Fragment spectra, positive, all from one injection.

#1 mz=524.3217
134.045 (100)[C4H8NO4+]  88.040 (22)[C3H6NO2+]  488.302 (17)[C28H42NO6+ (loss of 2 H2O)]  337.253 (16)  470.290 (15)[C28H40NO5+ (loss of 3 H2O)]  116.034 (13)[C4H6NO3+]  319.243 (10)  355.265 (9)  159.117 (7)[C12H15+]  199.148 (6)[C15H19+]
161.133 (5)[C12H17+]  173.132 (4)  147.117 (4)  309.258 (4)  85.065 (3)  227.143 (3)  213.164 (3)  209.134 (3)  135.117 (3)  121.102 (3)
145.102 (3)  105.070 (2)  227.179 (2)  81.070 (2)  187.148 (2)  171.117 (2)  163.112 (2)  95.086 (2)  211.148 (2)  223.148 (2)
Annotation: Ion C28H46NO8+, likely [M+H]+ of C28H45NO8; structure open. Class: Steroids and steroid derivatives. Eluted at 3.2 min.

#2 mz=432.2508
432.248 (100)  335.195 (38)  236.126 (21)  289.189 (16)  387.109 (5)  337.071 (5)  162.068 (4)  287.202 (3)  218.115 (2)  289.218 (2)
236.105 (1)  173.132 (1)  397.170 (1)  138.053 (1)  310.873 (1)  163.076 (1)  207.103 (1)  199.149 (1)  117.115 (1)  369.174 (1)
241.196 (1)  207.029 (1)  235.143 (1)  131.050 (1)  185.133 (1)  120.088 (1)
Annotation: No confident match or formula. Eluted at 3.2 min.

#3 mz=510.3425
120.066 (100)[C4H10NO3+]  102.055 (26)[C4H8NO2+]  474.323 (23)[C28H44NO5+ (loss of 2 H2O)]  337.254 (14)  456.311 (13)[C28H42NO4+ (loss of 3 H2O)]  319.244 (7)  159.117 (5)[C12H15+]  355.263 (4)  161.133 (3)  492.331 (3)
85.065 (3)  173.133 (3)  211.148 (2)  213.164 (2)  215.141 (2)  107.086 (2)  310.871 (2)  95.086 (2)  175.112 (2)
Annotation: Ion C28H48NO7+, likely [M+H]+ of C28H47NO7; structure open. Eluted at 3.3 min.
Chance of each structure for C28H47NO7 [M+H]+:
Thr-bMCA, CC(O)C(NC(=O)CCC(C)C1CCC2C3C(O)C(O)C4CC(O)CCC4(C)C3CCC12C)C(=O)O (in silico): 0.04
Thr-CA, CC(O)C(NC(=O)CCC(C)C1CCC2C3C(O)CC4CC(O)CCC4(C)C3CC(O)C12C)C(=O)O: 0.03
CC(CCC(=O)NC(CCO)C(=O)O)C1CCC2C3C(O)C(O)C4CC(O)CCC4(C)C3CCC12C (in silico): 0.03
not listed: 0.90

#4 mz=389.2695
353.248 (100)[C24H33O2+ (loss of 2 H2O)]  371.259 (68)[C24H35O3+ (loss of H2O)]  335.237 (39)[C24H31O+ (loss of 3 H2O)]  95.086 (27)[C7H11+]  211.148 (26)[C16H19+]  270.198 (21)[C19H26O+•]  252.188 (15)[C19H24+•]  253.195 (14)[C19H25+]  389.270 (13)[precursor]  157.102 (11)[C12H13+]
253.159 (9)  223.149 (9)  317.227 (9)[C24H29+ (loss of H8O4)]  159.117 (8)[C12H15+]  101.060 (7)[C5H9O2+]  271.205 (7)[C19H27O+]  81.070 (7)[C6H9+]  147.118 (7)[C11H15+]  199.148 (7)[C15H19+]  145.101 (7)[C11H13+]
133.102 (7)[C10H13+]  241.159 (6)[C17H21O+]  171.117 (6)[C13H15+]  175.112 (6)[C12H15O+]  131.086 (6)[C10H11+]  197.133 (6)[C15H17+]  183.117 (6)[C14H15+]  213.164 (5)[C16H21+]  229.160 (5)[C16H21O+]  143.086 (5)[C11H11+]
271.170 (5)[C18H23O2+]  311.202 (5)[C21H27O2+ (loss of C3H10O2)]  307.244 (5)[C23H31+ (loss of CH6O4)]  107.086 (5)[C8H11+]  225.165 (5)[C17H21+]  155.086 (5)[C12H11+]
Annotation: The ion is C24H37O4+. Class: Steroids and steroid derivatives. Eluted at 3.3 min.

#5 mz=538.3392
148.061 (100)[C5H10NO4+]  130.050 (41)[C5H8NO3+]  502.317 (26)[C29H44NO6+ (loss of 2 H2O)]  84.045 (22)[C4H6NO+]  102.055 (19)[C4H8NO2+]  337.253 (18)  484.307 (15)[C29H42NO5+ (loss of 3 H2O)]  355.264 (8)[C24H35O2+]  319.242 (8)  159.118 (5)[C12H15+]
161.133 (5)[C12H17+]  126.023 (5)  147.118 (4)[C11H15+]  95.086 (4)  209.134 (3)  520.324 (3)  81.070 (3)  121.102 (3)  175.149 (3)  199.149 (3)
230.104 (3)  163.112 (2)  378.032 (2)  157.103 (2)  107.086 (2)
Annotation: Ion C29H48NO8+, likely [M+H]+ of C29H47NO8; structure open. Class: Steroids and steroid derivatives. Eluted at 3.3 min.

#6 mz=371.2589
353.248 (100)[C24H33O2+ (loss of H2O)]  371.259 (57)[precursor]  335.238 (44)[C24H31O+ (loss of 2 H2O)]  211.148 (41)[C16H19+]  95.086 (36)[C7H11+]  252.187 (21)[C19H24+•]  270.199 (19)  253.195 (16)[C19H25+]  159.117 (14)[C12H15+]  197.133 (13)[C15H17+]
210.058 (12)  317.228 (11)[C24H29+ (loss of 3 H2O)]  160.079 (10)  157.101 (10)[C12H13+]  81.070 (9)  155.086 (9)[C12H11+]  147.117 (8)[C11H15+]  133.101 (8)[C10H13+]  145.101 (7)[C11H13+]  105.070 (7)[C8H9+]
107.086 (7)[C8H11+]  93.070 (7)[C7H9+]  169.102 (7)[C13H13+]  271.205 (7)  143.086 (7)[C11H11+]  131.086 (7)[C10H11+]  109.102 (7)[C8H13+]  225.164 (7)[C17H21+]  183.117 (7)[C14H15+]  241.159 (6)
119.086 (6)[C9H11+]  213.164 (6)[C16H21+]  161.132 (6)[C12H17+]  199.148 (6)[C15H19+]  101.060 (6)  171.117 (6)[C13H15+]
Annotation: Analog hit: 3a,4b,7a-trihydroxy-5b-cholanoic acid | CC(CCC(=O)O)C1CCC2C3C(O)CC4C(O)C(O)CCC4(C)C3CCC12C | [M+H-2H2O]+ | delta -2.0157 | -H2. Ion formula C24H35O3+. The scaffold is a hypothesis. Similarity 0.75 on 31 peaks. Co-elutes with scan 4, which gives this ion as a fragment: possibly formed in the source. Eluted at 3.3 min.

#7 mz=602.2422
148.004 (100)  486.266 (89)[C25H42O7S+•]  504.277 (49)[C26H43NNaO5S+ (loss of H2O4S)]  361.250 (6)  522.282 (4)  310.885 (3)  200.122 (2)  241.130 (2)
Annotation: C26H45NO9S2, [M+Na]+: CC(CCC(=O)NCCS(=O)(=O)O)C1CCC2C3CCC4CC(OS(=O)(=O)O)CCC4(C)C3CC(O)C12C or an isomer (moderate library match). Could also be CC(CCC(=O)NCCS(=O)(=O)O)C1CCC2C3C(O)CC4CC(OS(=O)(=O)O)CCC4(C)C3CCC12C. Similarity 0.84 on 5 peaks. Eluted at 3.3 min.

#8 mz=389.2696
353.248 (100)[C24H33O2+ (loss of 2 H2O)]  371.259 (81)[C24H35O3+ (loss of H2O)]  335.238 (36)[C24H31O+ (loss of 3 H2O)]  389.269 (30)[precursor]  371.188 (25)  95.086 (20)[C7H11+]  159.117 (18)[C12H15+]  317.226 (17)[C24H29+ (loss of H8O4)]  157.102 (16)[C12H13+]  197.133 (16)[C15H17+]
147.117 (16)[C11H15+]  211.149 (16)[C16H19+]  229.159 (15)[C16H21O+]  133.102 (15)[C10H13+]  145.102 (14)[C11H13+]  107.086 (14)[C8H11+]  199.148 (13)[C15H19+]  245.154 (13)[C16H21O2+]  121.101 (12)[C9H13+]  93.070 (12)[C7H9+]
225.164 (11)[C17H21+]  119.086 (11)[C9H11+]  171.117 (10)[C13H15+]  185.133 (10)[C14H17+]  131.086 (10)[C10H11+]  271.170 (10)[C18H23O2+]  109.101 (9)[C8H13+]  135.117 (9)[C10H15+]  307.242 (8)[C23H31+ (loss of CH6O4)]  215.144 (8)[C15H19O+]
223.148 (8)  183.117 (8)[C14H15+]  235.150 (8)  213.163 (7)  163.112 (7)[C11H15O+]  81.070 (7)[C6H9+]
Annotation: The ion is C24H37O4+. Eluted at 3.5 min.

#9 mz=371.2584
371.259 (100)[precursor]  353.248 (76)[C24H33O2+ (loss of H2O)]  335.238 (25)[C24H31O+ (loss of 2 H2O)]  159.117 (16)[C12H15+]  157.102 (13)[C12H13+]  211.149 (12)[C16H19+]  133.102 (12)[C10H13+]  145.102 (12)[C11H13+]  197.134 (11)  119.086 (10)[C9H11+]
95.086 (10)[C7H11+]  185.133 (9)[C14H17+]  311.201 (9)  85.065 (9)  253.196 (8)[C19H25+]  353.178 (8)  81.070 (8)  123.081 (7)  93.070 (7)[C7H9+]  252.187 (7)
143.086 (7)[C11H11+]  107.086 (7)[C8H11+]  135.117 (7)[C10H15+]  209.134 (6)[C16H17+]  225.165 (6)[C17H21+]  213.165 (6)[C16H21+]  199.150 (6)  173.133 (6)[C13H17+]  245.154 (6)[C16H21O2+]  239.181 (6)
109.102 (6)[C8H13+]  105.070 (6)[C8H9+]  229.160 (6)[C16H21O+]  317.226 (5)[C24H29+ (loss of 3 H2O)]  183.119 (5)  299.203 (5)
Annotation: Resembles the [M+H-2H2O]+ spectrum of 3a,4b,7a-trihydroxy-5b-cholanoic acid (CC(CCC(=O)O)C1CCC2C3C(O)CC4C(O)C(O)CCC4(C)C3CCC12C, m/z 373.2737); the precursor differs by -H2. That gives C24H35O3+. The formula is firmer than the structure. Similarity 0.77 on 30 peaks. May be an in-source fragment of scan 8. Eluted at 3.5 min.

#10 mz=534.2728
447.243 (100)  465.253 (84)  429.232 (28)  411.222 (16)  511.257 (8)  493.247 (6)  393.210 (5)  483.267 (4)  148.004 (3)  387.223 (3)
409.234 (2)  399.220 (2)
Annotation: Unassigned. Eluted at 3.8 min.

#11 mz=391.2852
149.024 (100)[C8H5O3+]  355.264 (28)[C24H35O2+ (loss of 2 H2O)]  337.253 (11)[C24H33O+ (loss of 3 H2O)]  159.117 (9)[C12H15+]  167.034 (8)[C8H7O4+]  373.273 (6)[C24H37O3+ (loss of H2O)]  173.133 (4)[C13H17+]  133.102 (4)  161.133 (4)  213.165 (4)
147.117 (3)  319.242 (3)  81.070 (3)  135.117 (3)  109.101 (3)  199.149 (3)  107.086 (3)  119.086 (2)  105.070 (2)
Annotation: The ion is C24H39O4+. Class: Steroids and steroid derivatives. Eluted at 3.9 min.

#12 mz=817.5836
355.264 (100)[C24H35O2+]  373.274 (48)[C24H37O3+]  337.253 (19)[C24H33O+]  159.117 (14)[C12H15+]  161.133 (7)[C12H17+]  147.117 (6)[C11H15+]  173.133 (6)[C13H17+]  319.243 (6)[C24H31+]  213.164 (4)  149.133 (4)
145.101 (4)  109.101 (3)  199.149 (3)  207.139 (3)  185.133 (3)  121.101 (3)  135.117 (3)  241.196 (3)  343.263 (3)  175.149 (3)
255.210 (3)  81.070 (3)  195.138 (3)  107.086 (2)  193.123 (2)  95.086 (2)  133.101 (2)  391.285 (2)  227.180 (2)  177.127 (2)
Annotation: The ion is C48H81O10+. Eluted at 3.9 min.
Chance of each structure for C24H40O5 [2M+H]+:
Muricholic acid, CC(CCC(=O)O)C1CCC2C3C(O)C(O)C4CC(O)CCC4(C)C3CCC12C: 0.30
not listed: 0.70

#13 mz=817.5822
355.264 (100)[C24H35O2+]  373.275 (52)[C24H37O3+]  159.117 (13)[C12H15+]  337.253 (11)[C24H33O+]  391.285 (9)[C24H39O4+]  147.118 (6)[C11H15+]  105.070 (5)[C8H9+]  319.242 (5)[C24H31+]  161.133 (5)[C12H17+]  145.101 (4)[C11H13+]
213.164 (4)[C16H21+]  133.101 (4)  199.148 (4)  173.132 (4)  175.148 (4)  107.086 (4)  207.138 (3)  81.070 (3)  185.132 (3)  227.180 (3)
247.171 (3)  121.101 (2)  95.086 (2)  343.263 (2)  193.123 (2)  149.133 (2)  119.086 (2)  163.112 (2)  131.086 (2)  187.148 (2)
181.123 (2)
Annotation: The ion is C48H81O10+. Eluted at 4.1 min.
Chance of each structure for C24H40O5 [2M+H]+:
Muricholic acid, CC(CCC(=O)O)C1CCC2C3C(O)C(O)C4CC(O)CCC4(C)C3CCC12C: 0.30
3a,4b,7a-trihydroxy-5b-cholanoic acid, CC(CCC(=O)O)C1CCC2C3C(O)CC4C(O)C(O)CCC4(C)C3CCC12C: 0.03
not listed: 0.67

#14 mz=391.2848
355.264 (100)[C24H35O2+ (loss of 2 H2O)]  373.274 (43)[C24H37O3+ (loss of H2O)]  159.117 (36)[C12H15+]  337.253 (23)[C24H33O+ (loss of 3 H2O)]  149.024 (22)[C8H5O3+]  133.101 (13)[C10H13+]  105.070 (13)[C8H9+]  145.101 (12)[C11H13+]  391.285 (11)[precursor]  161.133 (10)[C12H17+]
147.117 (10)[C11H15+]  319.242 (10)[C24H31+ (loss of H8O4)]  199.148 (9)[C15H19+]  173.133 (9)[C13H17+]  81.070 (8)[C6H9+]  213.164 (7)[C16H21+]  135.117 (7)[C10H15+]  107.086 (7)[C8H11+]  131.086 (6)[C10H11+]  95.086 (6)[C7H11+]
119.086 (6)[C9H11+]  121.101 (5)[C9H13+]  227.180 (5)[C17H23+]  185.133 (5)[C14H17+]  149.133 (4)[C11H17+]  109.101 (4)[C8H13+]  187.149 (4)[C14H19+]  175.149 (4)  93.070 (4)  177.128 (4)
247.169 (4)  241.196 (3)  207.138 (3)  157.102 (3)  310.153 (3)  201.164 (3)
Annotation: Ion C24H39O4+, likely [M+H]+ of C24H38O4; structure open. Eluted at 4.1 min.
Chance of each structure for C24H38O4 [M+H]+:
CC(CCC(=O)O)C1CCC2C3CC(=O)C4CC(O)CCC4(C)C3CCC12C: 0.09
3beta,7beta-Dihydroxychol-5-en-24-oic Acid, CC(CCC(=O)O)C1CCC2C3C(O)C=C4CC(O)CCC4(C)C3CCC12C: 0.05
not listed: 0.86

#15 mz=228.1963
95.086 (100)[C7H11+]  175.148 (75)[C13H19+ (loss of 2 H2O + NH3)]  109.101 (64)[C8H13+]  81.070 (45)[C6H9+]  83.086 (37)[C6H11+]  193.159 (33)[C13H21O+ (loss of H2O + NH3)]  185.103 (32)  97.101 (28)[C7H13+]  133.101 (27)[C10H13+ (loss of C3H13NO2)]  119.086 (20)[C9H11+]
228.196 (19)[precursor]  151.148 (14)[C11H19+ (loss of C2H7NO2)]  111.081 (14)[C7H11O+]  137.096 (13)  93.070 (12)[C7H9+]  147.117 (12)[C11H15+ (loss of C2H11NO2)]  211.169 (11)[C13H23O2+ (loss of NH3)]  184.100 (10)  97.065 (9)[C6H9O+]  149.133 (9)[C11H17+ (loss of C2H9NO2)]
123.117 (8)[C9H15+]  85.065 (7)[C5H9O+]  107.086 (7)[C8H11+]  79.055 (7)[C6H7+]  135.117 (7)[C10H15+ (loss of C3H11NO2)]  121.101 (6)[C9H13+]  91.054 (5)[C7H7+]  99.081 (5)[C6H11O+]  105.070 (5)[C8H9+]  125.096 (5)[C8H13O+]
123.080 (5)[C8H11O+]  133.111 (3)  115.075 (3)  151.112 (3)  129.091 (3)  109.065 (3)
Annotation: The ion is C13H26NO2+. Eluted at 4.1 min.

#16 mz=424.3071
353.248 (100)[C24H33O2+ (loss of H9NO3)]  371.259 (89)[C24H35O3+ (loss of 2 H2O + NH3)]  335.237 (15)[C24H31O+ (loss of H11NO4)]  389.268 (10)  157.101 (8)[C12H13+]  211.148 (8)[C16H19+]  159.117 (7)[C12H15+]  197.133 (7)[C15H17+]  252.188 (6)  225.165 (6)
271.170 (6)  245.154 (5)  220.936 (5)  317.228 (5)  183.118 (5)[C14H15+]  199.149 (5)[C15H19+]  145.102 (5)[C11H13+]  81.070 (5)[C6H9+]  147.117 (4)[C11H15+]  90.977 (4)
288.922 (4)  171.118 (4)[C13H15+]  107.086 (3)[C8H11+]  235.149 (3)  253.159 (3)  227.144 (3)  119.086 (3)[C9H11+]  121.101 (3)[C9H13+]  185.133 (3)[C14H17+]  101.060 (3)
311.202 (3)  424.306 (3)[precursor]  95.086 (3)[C7H11+]  229.160 (3)  310.963 (3)  253.196 (3)
Annotation: [M+NH4]+ of C24H38O5. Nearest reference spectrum 3-Dehydrocholic acid, CC(CCC(=O)O)C1CCC2C3C(O)CC4CC(=O)CCC4(C)C3CC(O)C12C; the fit is partial, so an isomer is as likely. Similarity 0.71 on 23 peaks. Eluted at 4.2 min.

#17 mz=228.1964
95.086 (100)[C7H11+]  175.148 (75)[C13H19+ (loss of 2 H2O + NH3)]  109.101 (57)[C8H13+]  81.070 (43)[C6H9+]  83.086 (37)[C6H11+]  193.159 (33)[C13H21O+ (loss of H2O + NH3)]  133.101 (25)[C10H13+ (loss of C3H13NO2)]  97.101 (24)[C7H13+]  185.103 (22)  119.086 (20)[C9H11+]
228.196 (19)[precursor]  111.081 (13)[C7H11O+]  147.117 (12)[C11H15+ (loss of C2H11NO2)]  151.149 (11)[C11H19+ (loss of C2H7NO2)]  211.170 (10)[C13H23O2+ (loss of NH3)]  135.117 (10)[C10H15+ (loss of C3H11NO2)]  93.070 (9)[C7H9+]  149.133 (8)[C11H17+ (loss of C2H9NO2)]  123.118 (8)[C9H15+]  107.086 (8)[C8H11+]
97.065 (8)[C6H9O+]  105.070 (8)[C8H9+]  123.081 (7)[C8H11O+]  137.097 (6)  121.102 (6)[C9H13+]  125.097 (5)[C8H13O+]  91.055 (5)[C7H7+]  79.055 (5)[C6H7+]  85.065 (5)[C5H9O+]  151.112 (4)[C10H15O+ (loss of C3H11NO)]
111.117 (4)[C8H15+]  184.099 (4)  210.186 (4)  115.076 (4)  163.941 (2)  129.092 (2)
Annotation: The ion is C13H26NO2+. Eluted at 4.3 min.

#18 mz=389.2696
371.259 (100)[C24H35O3+ (loss of H2O)]  353.248 (63)[C24H33O2+ (loss of 2 H2O)]  389.270 (54)[precursor]  335.238 (28)[C24H31O+ (loss of 3 H2O)]  95.086 (18)[C7H11+]  175.112 (17)[C12H15O+]  157.102 (16)[C12H13+]  159.117 (15)[C12H15+]  135.117 (14)[C10H15+]  147.117 (11)[C11H15+]
81.070 (11)[C6H9+]  121.101 (11)[C9H13+]  343.264 (9)[C23H35O2+ (loss of CH2O2)]  194.063 (9)  145.102 (9)[C11H13+]  133.101 (9)[C10H13+]  105.070 (9)[C8H9+]  119.086 (9)[C9H11+]  171.117 (8)[C13H15+]  107.085 (8)[C8H11+]
177.128 (8)[C12H17O+]  161.133 (8)[C12H17+]  93.070 (7)[C7H9+]  99.044 (7)[C5H7O2+]  173.133 (7)[C13H17+]  325.254 (6)[C23H33O+ (loss of CH2O2 + H2O)]  91.054 (6)[C7H7+]  197.132 (6)[C15H17+]  163.112 (6)[C11H15O+]  183.117 (6)[C14H15+]
189.128 (6)[C13H17O+]  317.224 (5)  195.138 (5)[C12H19O2+]  131.086 (5)[C10H11+]  213.164 (5)[C16H21+]  215.143 (5)[C15H19O+]
Annotation: The ion is C24H37O4+. Eluted at 4.4 min.

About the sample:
Organism or sample type: Mus musculus
Mass spectrometer: Q Exactive
Material: feces
Data set: IHCair BSH mouse fecal QE
